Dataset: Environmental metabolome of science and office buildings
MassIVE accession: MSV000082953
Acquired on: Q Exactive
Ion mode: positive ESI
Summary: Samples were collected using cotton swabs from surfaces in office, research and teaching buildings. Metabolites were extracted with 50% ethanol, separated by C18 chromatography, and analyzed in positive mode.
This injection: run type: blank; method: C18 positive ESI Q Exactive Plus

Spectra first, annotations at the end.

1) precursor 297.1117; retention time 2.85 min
297.1107 356 C18H17O4+ precursor
280.1044 51
279.1009 423 C18H15O3+
251.1062 65 C17H15O2+
238.0938 106
237.0905 999 C16H13O2+
233.0962 18
219.0801 47 C16H11O+
211.0752 30
209.0958 32
205.1010 10
2) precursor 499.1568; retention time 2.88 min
499.1564 999 C24H28NaO10+ precursor
469.1460 9
379.1132 6
338.1069 51
337.1038 544 C18H18NaO5+
336.0959 18
319.0931 24 C18H16NaO4+
307.0931 11
271.0956 10
185.0415 6
137.0594 19
3) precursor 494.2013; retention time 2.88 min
298.1148 103
297.1114 999 C18H17O4+
280.1043 35
279.1010 321
251.1063 26
238.0939 27
237.0904 326 C16H13O2+
4) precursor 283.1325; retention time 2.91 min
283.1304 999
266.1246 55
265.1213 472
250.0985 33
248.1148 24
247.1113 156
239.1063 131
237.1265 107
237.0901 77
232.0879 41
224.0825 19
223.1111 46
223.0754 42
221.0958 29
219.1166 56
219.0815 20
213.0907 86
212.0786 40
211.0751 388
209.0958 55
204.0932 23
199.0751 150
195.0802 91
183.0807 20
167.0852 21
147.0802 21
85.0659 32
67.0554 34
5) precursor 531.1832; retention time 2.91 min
531.1830 999 C25H32NaO11+ precursor
370.1334 28
369.1300 259 C19H22NaO6+
279.0625 12 C15H12NaO4+
185.0417 10
6) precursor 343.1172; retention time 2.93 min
325.0925 44
298.1147 83
297.1113 644 C18H17O4+
280.1042 34
279.1009 277 C18H15O3+
255.0648 32
251.1062 59 C17H15O2+
238.0941 34
237.0905 278 C16H13O2+
211.0751 49 C14H11O2+
199.0595 35
193.0493 40 C10H9O4+
182.0528 55
181.0492 999 C9H9O4+
163.0750 245 C10H11O2+
155.0700 61 C8H11O3+
140.0466 59
123.0438 62 C7H7O2+
109.0645 21
109.0284 44 C6H5O2+
105.0334 135 C7H5O+
99.0439 44 C5H7O2+
97.0282 20
95.0490 36
85.0282 43 C4H5O2+
81.0334 68 C5H5O+
71.0491 52 C4H7O+
69.0334 33
7) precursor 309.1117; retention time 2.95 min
292.1043 28
291.1009 230 C19H15O3+
281.1167 20
274.0941 11
273.0904 74 C19H13O2+
267.1562 38
267.1011 37
265.0849 16
264.1095 30
263.1062 262 C18H15O2+
261.0906 17
255.0793 11
249.0905 78 C17H13O2+
248.0825 15
247.0749 11
245.0956 60 C18H13O+
237.0902 11
235.1116 14
235.0738 11
234.0858 50
231.0799 21
226.0943 32
225.0906 361 C15H13O2+
223.0749 50 C15H11O2+
212.0784 89
211.0750 999 C14H11O2+
207.0803 16
183.0803 22
8) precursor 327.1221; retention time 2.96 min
327.1232 38 C19H19O5+ precursor
310.1142 42
309.1108 351 C19H17O4+
309.0753 47
291.1009 183 C19H15O3+
281.1167 48 C18H17O3+
273.0903 60 C19H13O2+
267.1010 135 C17H15O3+
263.1061 148 C18H15O2+
253.0854 133 C16H13O3+
249.0905 141 C17H13O2+
245.0957 47 C18H13O+
226.0941 67
225.0905 842 C15H13O2+
223.0750 123 C15H11O2+
217.0490 45 C12H9O4+
212.0783 83
211.0750 999 C14H11O2+
205.0493 126 C11H9O4+
199.0753 34
189.0542 49 C11H9O3+
177.0542 40 C10H9O3+
176.0423 51
175.0387 817 C10H7O3+
165.0548 42 C9H9O3+
163.0387 147 C9H7O3+
147.0438 114 C9H7O2+
123.0438 88 C7H7O2+
9) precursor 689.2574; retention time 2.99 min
345.1325 40
327.1221 59 C19H19O5+
310.1150 73
309.1114 619 C19H17O4+
292.1044 37
291.1010 297 C19H15O3+
281.1166 34
274.0939 10
273.0904 91 C19H13O2+
267.1012 43 C17H15O3+
265.0852 16
264.1094 21
263.1062 192 C18H15O2+
261.0906 17
255.0806 11
253.0854 53 C16H13O3+
249.0906 64 C17H13O2+
248.0821 11
245.0956 38
235.0753 11
226.0943 29
225.0905 316 C15H13O2+
223.0749 48 C15H11O2+
212.0783 82
211.0750 999 C14H11O2+
10) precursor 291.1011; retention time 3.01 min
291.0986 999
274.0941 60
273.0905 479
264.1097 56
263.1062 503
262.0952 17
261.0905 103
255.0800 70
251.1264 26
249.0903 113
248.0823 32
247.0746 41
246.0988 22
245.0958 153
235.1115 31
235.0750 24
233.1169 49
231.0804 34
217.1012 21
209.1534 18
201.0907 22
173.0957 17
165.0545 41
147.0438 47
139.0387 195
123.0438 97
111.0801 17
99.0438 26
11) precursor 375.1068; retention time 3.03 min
357.0956 61 C19H17O7+
341.1003 12
340.0890 47
339.0856 368 C19H15O6+
321.0750 78 C19H13O5+
313.1065 20
312.0939 25
311.0908 199 C18H15O5+
297.0760 15
295.0961 48 C18H15O4+
293.0809 30
283.0957 15
279.0650 29
267.1007 13
267.0649 77 C16H11O4+
265.0858 33
258.1338 14
251.0701 23
244.0681 96
243.0648 999 C14H11O4+
226.0575 74
225.0542 784 C14H9O3+
199.0751 33
193.0854 23
177.0908 43 C11H13O2+
167.0699 15
137.0597 17
99.0438 12
12) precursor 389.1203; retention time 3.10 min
389.1196 978 C18H22NaO8+ precursor
370.2693 28
358.1020 19
315.1188 13
314.1140 23
303.0855 24
300.0977 16
299.0920 15
219.0639 18
205.0468 25
193.0433 70
192.0390 999 C8H9NaO4+•
181.0497 13
177.0156 49 C7H6NaO4+
167.0700 25
151.0385 20
149.0959 17
146.0811 12
137.0597 16
125.0960 12
123.0803 13
123.0435 33
121.1010 12
109.0645 18
99.0437 26
97.0647 14
95.0854 13
95.0491 17
13) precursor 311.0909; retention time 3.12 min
311.0911 353 C18H15O5+ precursor
294.0837 59
293.1359 54
293.0808 472 C18H13O4+
275.2005 53
275.1637 40
269.0808 42 C16H13O4+
265.0852 109 C17H13O3+
252.0732 109
251.1043 63
251.0699 999 C16H11O3+
237.0907 48 C16H13O2+
225.0908 78 C15H13O2+
225.0550 67 C14H9O3+
211.0751 95 C14H11O2+
197.0593 60 C13H9O2+
189.1273 59
165.1271 53
165.0907 50
155.1064 41
127.1115 40
125.0960 57
123.0802 95
109.0647 59 C7H9O+
107.0854 41
99.0440 112 C5H7O2+
93.0697 40 C7H9+
71.0491 43 C4H7O+
14) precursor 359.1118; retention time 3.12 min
359.1122 443 C19H19O7+ precursor
342.1043 109
341.1012 834 C19H17O6+
323.0906 431 C19H15O5+
314.1099 84
313.1061 613 C18H17O5+
305.0802 177 C19H13O4+
296.0992 121
295.0960 999 C18H15O4+
283.0961 175 C17H15O4+
277.0856 557 C18H13O3+
267.1013 388 C17H15O3+
265.0854 87 C17H13O3+
263.0695 157 C17H11O3+
257.0795 85 C15H13O4+
255.1012 288 C16H15O3+
253.0855 107 C16H13O3+
249.0907 208 C17H13O2+
243.0645 89 C14H11O4+
239.0699 214 C15H11O3+
237.0907 253 C16H13O2+
235.0751 87 C16H11O2+
225.0898 102 C15H13O2+
225.0545 186 C14H9O3+
223.0751 200 C15H11O2+
211.0752 283 C14H11O2+
199.0750 83 C13H11O2+
133.0280 80 C8H5O2+
15) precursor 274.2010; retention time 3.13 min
274.2012 458 C14H28NO4+ precursor
211.1329 205 C12H19O3+
210.0542 715
201.0485 500
192.0429 350
189.1272 999 C13H17O+
183.1015 241
180.0433 800
173.1171 939 C9H17O3+
173.0355 356
171.0379 405
155.1064 304 C9H15O2+
153.0908 212
135.0801 264 C9H11O+
133.1010 258 C10H13+
125.0961 267 C8H13O+
123.0804 227 C8H11O+
119.0854 259 C9H11+
115.0752 298 C6H11O2+
111.0804 230 C7H11O+
109.1011 699 C8H13+
109.0646 325 C7H9O+
107.0858 212 C8H11+
99.0439 382 C5H7O2+
97.0648 828 C6H9O+
95.0856 284 C7H11+
81.0699 214 C6H9+
67.0542 276 C5H7+
16) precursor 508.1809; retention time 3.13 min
330.1047 117
329.1013 999 C18H17O6+
312.0948 29
311.1270 49 C19H19O4+
311.0908 240 C18H15O5+
293.0804 34
251.1062 19
251.0697 17
17) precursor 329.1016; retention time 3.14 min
329.1015 999 C18H17O6+ precursor
312.0941 28
311.1226 11
311.0910 317 C18H15O5+
294.0847 14
293.0805 157 C18H13O4+
275.0705 10
269.0805 14 C16H13O4+
265.0854 23 C17H13O3+
252.0730 14
251.1051 8
251.0699 177 C16H11O3+
241.0493 8
239.1058 7
225.0906 15 C15H13O2+
225.0548 13 C14H9O3+
211.0750 9
197.0592 14 C13H9O2+
175.1188 43
158.0923 26
155.1064 48
137.0960 9
119.0853 7
116.0704 12
112.0869 12
109.1010 7
95.0855 12
70.0651 14
18) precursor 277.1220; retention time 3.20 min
277.1216 999 C19H17O2+ precursor
263.1054 23 C18H15O2+
262.0983 62 C18H14O2+•
260.1153 19
259.1113 163 C19H15O+
250.1301 5
250.0939 14
249.1268 54 C18H17O+
249.0905 145 C17H13O2+
248.0822 9
244.0875 8
236.0825 27 C16H12O2+•
235.0751 16 C16H11O2+
232.1201 6
231.1164 56 C18H15+
231.0815 12
223.0748 12 C15H11O2+
221.0959 8 C16H13O+
211.0753 5
19) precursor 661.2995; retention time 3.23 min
314.1462 48
313.1429 453 C19H21O4+
296.1356 46
295.1324 466 C19H19O3+
278.1252 115
277.1219 999 C19H17O2+
267.1375 45 C18H19O2+
262.0985 42
260.1149 24
259.1114 206 C19H15O+
253.1219 109 C17H17O2+
253.0856 186 C16H13O3+
251.1063 105 C17H15O2+
249.1271 103 C18H17O+
249.0906 161 C17H13O2+
239.1064 29
238.0943 30
237.0906 325 C16H13O2+
236.0824 34
235.1107 27
235.0750 54 C16H11O2+
231.1164 49 C18H15+
225.0908 55 C15H13O2+
223.1107 24
223.0751 39
221.0957 45 C16H13O+
211.0751 189 C14H11O2+
199.0750 26
20) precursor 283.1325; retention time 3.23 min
283.1323 999 C18H19O3+ precursor
266.1252 49
265.1219 419 C18H17O2+
250.0982 25
248.1148 17
247.1113 140 C18H15O+
239.1063 109 C16H15O2+
237.1271 93 C17H17O+
237.0906 70 C16H13O2+
232.0878 36
224.0824 21
223.1107 38 C16H15O+
223.0753 35 C15H11O2+
221.0958 25 C16H13O+
219.1163 47 C17H15+
219.0811 16
213.0907 82 C14H13O2+
212.0785 33
211.0750 340 C14H11O2+
209.0958 44 C15H13O+
208.0878 15
204.0932 19
199.0752 132 C13H11O2+
195.0802 83 C14H11O+
183.0802 18 C13H11O+
147.0801 17 C10H11O+
85.0647 34 C5H9O+
67.0543 34 C5H7+

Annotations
1 (297.1117): The ion is C18H17O4+. Co-elutes with 3, which gives this ion as a fragment: possibly formed in the source.
2 (499.1568): Likely formula C24H28O10 ([M+Na]+, ion C24H28NaO10+).
Structure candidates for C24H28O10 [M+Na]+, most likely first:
  COc1cc(C2Oc3ccc(C(C)=O)cc3C2CO)ccc1OC1OC(CO)C(O)C(O)C1O (in silico), p=0.11
  COc1ccc(CCC2Cc3cc(OC4OC(CO)C(O)C(O)C4O)cc(O)c3C(=O)O2)cc1, p=0.10
  none of these, p=0.79
3 (494.2013): Likely formula C24H28O10 ([M+NH4]+, ion C24H32NO10+).
4 (283.1325): No annotation.
5 (531.1832): Likely formula C25H32O11 ([M+Na]+, ion C25H32NaO11+).
6 (343.1172): The ion is C19H19O6+.
7 (309.1117): The ion is C19H17O4+. May be an in-source fragment of 8.
8 (327.1221): The ion is C19H19O5+.
9 (689.2574): The ion is C38H41O12+.
Structure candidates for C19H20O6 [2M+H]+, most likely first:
  carpinontriol B, O=C1CCc2ccc(O)c(c2)-c2cc(ccc2O)CC(O)C(O)C1O, p=0.27
  Carpinontriol A, O=C1CC(O)C(O)Cc2ccc(O)c(c2)-c2cc(ccc2O)CC1O, p=0.15
  O=C1CC(O)Cc2ccc(O)c(c2)-c2cc(ccc2O)CC(O)C1O, p=0.04
  none of these, p=0.54
10 (291.1011): Unknown.
11 (375.1068): The ion is C19H19O8+.
12 (389.1203): Likely formula C18H22O8 ([M+Na]+, ion C18H22NaO8+).
Structure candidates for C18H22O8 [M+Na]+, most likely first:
  COc1cc(C(O)C(CO)Oc2c(OC)cc(O)cc2OC)ccc1O, p=0.14
  COc1cc(C(O)COc2c(OC)cc(O)cc2OC)cc(OC)c1O (in silico), p=0.03
  none of these, p=0.83
13 (311.0909): The ion is C18H15O5+. Possibly an in-source product of 16.
14 (359.1118): The ion is C19H19O7+.
15 (274.2010): Likely formula C14H24O4 ([M+NH4]+, ion C14H28NO4+).
16 (508.1809): Likely formula C24H26O11 ([M+NH4]+, ion C24H30NO11+).
17 (329.1016): The ion is C18H17O6+.
18 (277.1220): The ion is C19H17O2+.
19 (661.2995): The ion is C38H45O10+.
20 (283.1325): The ion is C18H19O3+.
